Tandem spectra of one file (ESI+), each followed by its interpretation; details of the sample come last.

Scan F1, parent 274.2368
62.0604 999 C2H8NO+
256.2263 361 C15H30NO2+
274.2370 128 C15H32NO3+ (precursor)
88.0393 108 C3H6NO2+
239.1999 36
69.0703 32
95.0855 32
121.1007 29
70.0290 25
57.0703 25
Ion C15H32NO3+, likely [M+H]+ of C15H31NO3; structure open. Retention 790 s.
Structure candidates for C15H31NO3 [M+H]+, most likely first: CCCCCCCCCCC(O)CC(=O)NCCO (in silico), p=0.09; O=C(CCCCCCCCCCCCO)NCCO (in silico), p=0.09; other, p=0.82

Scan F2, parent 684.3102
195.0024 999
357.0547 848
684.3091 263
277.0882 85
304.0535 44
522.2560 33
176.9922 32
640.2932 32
No annotation. Retention 793 s.

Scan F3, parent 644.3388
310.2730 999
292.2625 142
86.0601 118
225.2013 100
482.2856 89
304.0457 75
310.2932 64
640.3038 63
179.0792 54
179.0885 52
Unassigned. Retention 793 s.

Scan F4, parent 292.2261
62.0605 999 C2H8NO+
292.2267 509 C18H30NO2+ (precursor)
231.1739 484 C16H23O+
189.1633 482 C14H21+
98.0600 296 C5H8NO+
119.0851 142 C9H11+
147.1167 135 C11H15+
128.0701 134 C6H10NO2+
133.1010 129 C10H13+
179.0850 127
Lipid: NAE 16:4 (C18H29NO2, [M+H]+). Double-bond position and branching are not determined. Retention 794 s.

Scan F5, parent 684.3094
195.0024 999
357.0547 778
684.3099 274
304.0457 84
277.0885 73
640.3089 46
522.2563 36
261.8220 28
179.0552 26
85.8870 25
Not annotated. Retention 795 s.

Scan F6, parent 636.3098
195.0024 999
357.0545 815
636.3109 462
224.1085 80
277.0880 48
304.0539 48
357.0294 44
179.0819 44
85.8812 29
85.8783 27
Unknown. Retention 799 s.

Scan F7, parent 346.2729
62.0605 999 C2H8NO+
346.2733 384 C22H36NO2+ (precursor)
304.0462 126
93.0699 98 C7H9+
91.0543 94 C7H7+
67.0546 79 C5H7+
159.1163 73 C12H15+
79.0544 70 C6H7+
119.0853 63 C9H11+
179.0840 61
N-acylethanolamine; NAE 20:5; C22H35NO2; [M+H]+. The chain is known only by its carbons and double bonds. Retention 799 s.

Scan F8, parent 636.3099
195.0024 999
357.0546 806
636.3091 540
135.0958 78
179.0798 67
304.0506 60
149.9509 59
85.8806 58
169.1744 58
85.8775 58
No confident match or formula. Retention 802 s.

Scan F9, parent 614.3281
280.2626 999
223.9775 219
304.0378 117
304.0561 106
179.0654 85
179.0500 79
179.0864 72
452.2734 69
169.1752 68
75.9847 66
No confident match or formula. Retention 804 s.

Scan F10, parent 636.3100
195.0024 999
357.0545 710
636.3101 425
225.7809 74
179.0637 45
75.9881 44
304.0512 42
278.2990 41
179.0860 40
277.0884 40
Not annotated. Retention 807 s.

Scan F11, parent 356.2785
85.0285 999 C4H5O2+
356.2782 869 C20H38NO4+ (precursor)
60.0812 225 C3H10N+
157.0491 89 C7H9O4+
195.1738 53 C13H23O+
177.1632 45 C13H21+
121.1008 35
97.0647 34
95.0854 26
81.0700 24
CAR 13:1, C20H37NO4, [M+H]+; acylcarnitine by its class-specific fragments. The chain is known only by its carbons and double bonds. Retention 816 s.

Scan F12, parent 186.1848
186.1847 999 C11H24NO+ (precursor)
116.1066 708 C6H14NO+
71.0858 219 C5H11+
85.8922 77
179.0887 73
85.8762 65
82.8874 61
144.8893 59
114.9087 55
68.9247 55
Ion C11H24NO+, likely [M+H]+ of C11H23NO; structure open. Retention 823 s.

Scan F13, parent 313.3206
313.3203 999 C19H41N2O+ (precursor)
142.1587 490 C9H20N+
172.1690 402 C10H22NO+
60.0449 119 C2H6NO+
62.0605 106 C2H8NO+
57.0704 79 C4H9+
225.0845 70
304.0512 58
179.0664 50
85.8850 47
Ion C19H41N2O+, likely [M+H]+ of C19H40N2O; structure open. Retention 831 s.
Structure candidates for C19H40N2O [M+H]+, most likely first: CCCCCCCCNCCC(=O)NCCCCCCCC (in silico), p=0.16; other, p=0.84

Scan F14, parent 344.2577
62.0604 999 C2H8NO+
344.2573 508 C22H34NO2+ (precursor)
304.0497 105
283.2048 100 C20H27O+
179.0800 56
209.1319 51
124.0860 50
169.1758 50
185.1318 50 C14H17+
117.0693 48 C9H9+
Fragments are those of a N-acylethanolamine. Mass fits NAE 20:6, C22H33NO2, as [M+H]+. Retention 832 s.

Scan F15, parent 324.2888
324.2886 999 C20H38NO2+ (precursor)
86.0601 369 C4H8NO+
306.2787 337 C20H36NO+
62.0605 248 C2H8NO+
304.0544 172
304.0340 132
155.0866 101
98.0599 96 C5H8NO+
179.8649 93
124.0811 89
Lipid: NAE 18:2 (C20H37NO2, [M+H]+). Double-bond position and branching are not determined. Retention 836 s.

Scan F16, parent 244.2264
62.0604 999 C2H8NO+
124.1117 378 C8H14N+
79.0544 159 C6H7+
57.0703 120 C4H9+
107.0853 114 C8H11+
227.2003 83 C14H27O2+
170.1173 78
81.0700 70 C6H9+
83.0856 68 C6H11+
152.1065 65
[M+H]+ of NAE 12:0, C14H29NO2 (rule-based lipid annotation). Retention 839 s.

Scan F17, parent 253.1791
197.1167 999 C11H17O3+
141.0542 378 C7H9O3+
57.0703 184 C4H9+
179.1057 131 C11H15O2+
253.1789 105 C15H25O3+ (precursor)
179.0722 86
85.8809 81
124.1117 67
155.0879 66
179.0816 62
Ion C15H25O3+, likely [M+H]+ of C15H24O3; structure open. Retention 840 s.

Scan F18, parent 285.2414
285.2417 999 C17H33O3+ (precursor)
57.0704 814 C4H9+
71.0859 649 C5H11+
85.1013 402 C6H13+
95.0855 326 C7H11+
57.0340 312 C3H5O+
109.1010 189 C8H13+
81.0701 179 C6H9+
69.0703 153 C5H9+
67.0546 129 C5H7+
Ion formula C17H33O3+; adduct and structure open. Likely class: Glycerolipids. Retention 843 s.

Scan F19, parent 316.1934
150.0580 999 C5H12NO2S+
104.0527 467 C4H10NS+
316.1931 270 C16H30NO3S+ (precursor)
133.0313 195 C5H9O2S+
56.0499 168 C3H6N+
149.1320 145 C11H17+
83.0855 139 C6H11+
268.1890 96
69.0701 90 C5H9+
304.0414 89
Ion formula C16H30NO3S+; adduct and structure open. Likely class: Carboxylic acids and derivatives. Retention 846 s.

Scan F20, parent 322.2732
62.0604 999 C2H8NO+
322.2730 246 C20H36NO2+ (precursor)
67.0546 113 C5H7+
304.0471 89
261.2209 86 C18H29O+
81.0702 74 C6H9+
95.0854 69 C7H11+
85.8789 65
179.0793 59
131.0853 56 C10H11+
N-acylethanolamine; NAE 18:3; C20H35NO2; [M+H]+. Retention 849 s.

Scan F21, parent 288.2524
62.0605 999 C2H8NO+
270.2421 342 C16H32NO2+
88.0394 118 C3H6NO2+
288.2524 110 C16H34NO3+ (precursor)
69.0704 38
253.2152 31
83.0858 30
252.2313 24
57.0704 21
Ion C16H34NO3+, likely [M+H]+ of C16H33NO3; structure open. Likely class: Organonitrogen compounds. Retention 851 s.
Structure candidates for C16H33NO3 [M+H]+, most likely first: 3-hydroxy-N-(2-hydroxyethyl)tetradecanamide, CCCCCCCCCCCC(O)CC(=O)NCCO (in silico), p=0.17; other, p=0.83

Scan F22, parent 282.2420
62.0605 999 C2H8NO+
282.2417 427 C17H32NO2+ (precursor)
109.1010 121 C8H13+
123.1165 88 C9H15+
179.0614 69
85.8851 62
203.1788 61 C15H23+
69.0703 57 C5H9+
95.0853 54 C7H11+
97.1013 51 C7H13+
Fragments are those of a N-acylethanolamine. Mass fits NAE 15:2, C17H31NO2, as [M+H]+. Retention 852 s.

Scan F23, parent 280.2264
62.0604 999 C2H8NO+
280.2263 297 C17H30NO2+ (precursor)
219.1739 258 C15H23O+
179.0885 148
81.0702 141 C6H9+
179.0800 136
124.0873 126
67.0546 124 C5H7+
107.0853 122 C8H11+
179.0035 122
Fragments are those of a N-acylethanolamine. Mass fits NAE 15:3, C17H29NO2, as [M+H]+. Retention 852 s.

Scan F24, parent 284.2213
72.0810 999 C4H10N+
118.0859 977 C5H12NO2+
284.2213 299 C16H30NO3+ (precursor)
149.1320 152 C11H17+
83.0856 148 C6H11+
55.0547 102 C4H7+
69.0702 73 C5H9+
238.2152 68 C15H28NO+
93.0697 58 C7H9+
179.0808 52
Ion formula C16H30NO3+; adduct and structure open. Likely class: Carboxylic acids and derivatives. Retention 855 s.
Structure candidates for C16H31NO4 [M+H-H2O]+, most likely first: 3-hydroxyundecanoyl 2-aminopentanoic acid, CCCCCCCCC(O)CC(=O)NC(CCC)C(=O)O, p=0.18; CCCCCCCCC(O)CC(=O)NC(C(=O)O)C(C)C (in silico), p=0.07; other, p=0.75

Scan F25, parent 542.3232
104.1068 999 C5H14NO+
184.0730 885 C5H15NO4P+
542.3227 638 C28H49NO7P+ (precursor)
86.0966 211 C5H12N+
60.0812 79 C3H10N+
226.1373 76
124.9994 67 C2H6O4P+
75.9869 58
85.8795 55
304.0537 54
[M+H]+ of LPC 20:5, C28H48NO7P (rule-based lipid annotation). Retention 876 s.

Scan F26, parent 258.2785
240.2679 999 C16H34N+
258.2786 180 C16H36NO+ (precursor)
69.0701 131 C5H9+
97.1011 89 C7H13+
57.0703 77 C4H9+
83.0856 72 C6H11+
71.0858 46 C5H11+
111.1163 43 C8H15+
179.0772 43
227.9937 33
Ion C16H36NO+, likely [M+H]+ of C16H35NO; structure open. Retention 879 s.
Structure candidates for C16H35NO [M+H]+, most likely first: 1-aminohexadecan-2-ol, CCCCCCCCCCCCCCC(O)CN, p=0.22; CCCCCCCCCCCCC(O)CCCN (in silico), p=0.03; other, p=0.75

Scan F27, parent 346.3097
328.2991 999 C23H38N+
346.3094 682 C23H40NO+ (precursor)
81.0701 341 C6H9+
69.0702 243 C5H9+
124.1116 132 C8H14N+
122.0960 122 C8H12N+
70.0654 109 C4H8N+
150.1275 78 C10H16N+
121.1009 73 C9H13+
95.0855 62 C7H11+
Ion C23H40NO+, likely [M+H]+ of C23H39NO; structure open. Retention 881 s.

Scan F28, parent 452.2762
311.2571 999 C19H35O3+
62.0604 634 C2H8NO+
452.2758 443 C21H43NO7P+ (precursor)
434.2656 303 C21H41NO6P+
280.2626 102 C18H34NO+
69.0702 75 C5H9+
391.2219 74
81.0699 70 C6H9+
155.0103 61 C3H8O5P+
95.0854 56 C7H11+
LPE 16:1, C21H42NO7P, [M+H]+; lysophosphatidylethanolamine by its class-specific fragments. Retention 883 s.

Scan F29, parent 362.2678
62.0604 999 C2H8NO+
224.0919 159
362.2679 154 C22H36NO3+ (precursor)
67.0546 133 C5H7+
117.0695 126 C9H9+
81.0701 124 C6H9+
93.0698 118 C7H9+
105.0696 118 C8H9+
241.1941 115 C18H25+
95.0855 110 C7H11+
Ion formula C22H36NO3+; adduct and structure open. Retention 886 s.

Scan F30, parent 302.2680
62.0604 999 C2H8NO+
284.2574 466 C17H34NO2+
302.2676 250 C17H36NO3+ (precursor)
88.0394 92 C3H6NO2+
267.2308 41 C17H31O2+
69.0702 35
109.1008 28
83.0856 26
121.1006 26
57.0704 24
Ion C17H36NO3+, likely [M+H]+ of C17H35NO3; structure open. Likely class: Organonitrogen compounds. Retention 888 s.
Structure candidates for C17H35NO3 [M+H]+, most likely first: CCCCCCCCCCCCC(O)CC(=O)NCCO (in silico), p=0.17; O=C(CCCCCCCCCCCCCCO)NCCO (in silico), p=0.04; other, p=0.79

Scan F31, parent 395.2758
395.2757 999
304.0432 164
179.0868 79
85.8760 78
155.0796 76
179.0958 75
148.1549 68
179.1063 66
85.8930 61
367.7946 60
Unassigned. Retention 893 s.

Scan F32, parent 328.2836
76.0759 999 C3H10NO+
328.2838 441 C19H38NO3+ (precursor)
310.2740 386 C19H36NO2+
58.0656 370 C3H8N+
102.0549 102 C4H8NO2+
74.0239 99 C2H4NO2+
226.1050 97
304.0506 96
292.2621 86 C19H34NO+
135.0978 83
Ion formula C19H38NO3+; adduct and structure open. Retention 895 s.

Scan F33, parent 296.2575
62.0605 999 C2H8NO+
296.2576 613 C18H34NO2+ (precursor)
81.0701 95 C6H9+
95.0856 79 C7H11+
86.0601 74 C4H8NO+
278.2473 73 C18H32NO+
227.8216 61
67.0546 61 C5H7+
69.0702 60 C5H9+
109.1010 58 C8H13+
N-acylethanolamine; NAE 16:2; C18H33NO2; [M+H]+. The chain is known only by its carbons and double bonds. Retention 895 s.

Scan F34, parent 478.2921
337.2732 999 C21H37O3+
69.0702 152 C5H9+
95.0857 117 C7H11+
83.0856 112 C6H11+
67.0546 111 C5H7+
94.0064 93
123.9205 89
478.2920 85 C23H45NO7P+ (precursor)
123.9274 77
81.0701 75 C6H9+
Level 3: LPE 18:2 | C23H44NO7P | [M+H]+. Retention 897 s.

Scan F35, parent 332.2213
166.0859 999 C9H12NO2+
120.0805 707 C8H10N+
332.2202 293 C20H30NO3+ (precursor)
69.0702 119 C5H9+
304.0509 106
179.0963 103
149.1316 99 C11H17+
94.0644 82 C6H8N+
218.9696 71
211.0748 70
Ion formula C20H30NO3+; adduct and structure open. Likely class: Carboxylic acids and derivatives. Retention 897 s.

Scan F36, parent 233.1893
233.1894 999 C16H25O+ (precursor)
149.0958 372 C10H13O+
135.0802 160 C9H11O+
93.0698 143 C7H9+
149.1322 124 C11H17+
81.0701 121 C6H9+
121.1010 114 C9H13+
215.1788 98 C16H23+
57.0704 97 C4H9+
107.0852 87 C8H11+
Ion formula C16H25O+; adduct and structure open. Likely class: Fatty Acyls. Retention 899 s.

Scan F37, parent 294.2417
62.0605 999 C2H8NO+
294.2421 328 C18H32NO2+ (precursor)
233.1894 219 C16H25O+
149.1321 123 C11H17+
81.0701 109 C6H9+
93.0699 102 C7H9+
215.1790 98 C16H23+
191.1789 98 C14H23+
95.0855 85 C7H11+
121.1009 83 C9H13+
NAE 16:3, C18H31NO2, [M+H]+; N-acylethanolamine by its class-specific fragments. Retention 899 s.

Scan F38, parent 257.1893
257.1892 999 C18H25O+ (precursor)
239.1786 210 C18H23+
173.1320 153 C13H17+
213.1632 105 C16H21+
169.1008 75 C13H13+
131.0855 73 C10H11+
187.1118 72 C13H15O+
171.1167 65 C13H15+
183.1163 57 C14H15+
201.1269 55 C14H17O+
Ion formula C18H25O+; adduct and structure open. Possibly formed in the source. Retention 900 s.

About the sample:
Run type: pooled QC
Method: positive ionization, MS/MS, C18 HPLC-HRMS
Dataset: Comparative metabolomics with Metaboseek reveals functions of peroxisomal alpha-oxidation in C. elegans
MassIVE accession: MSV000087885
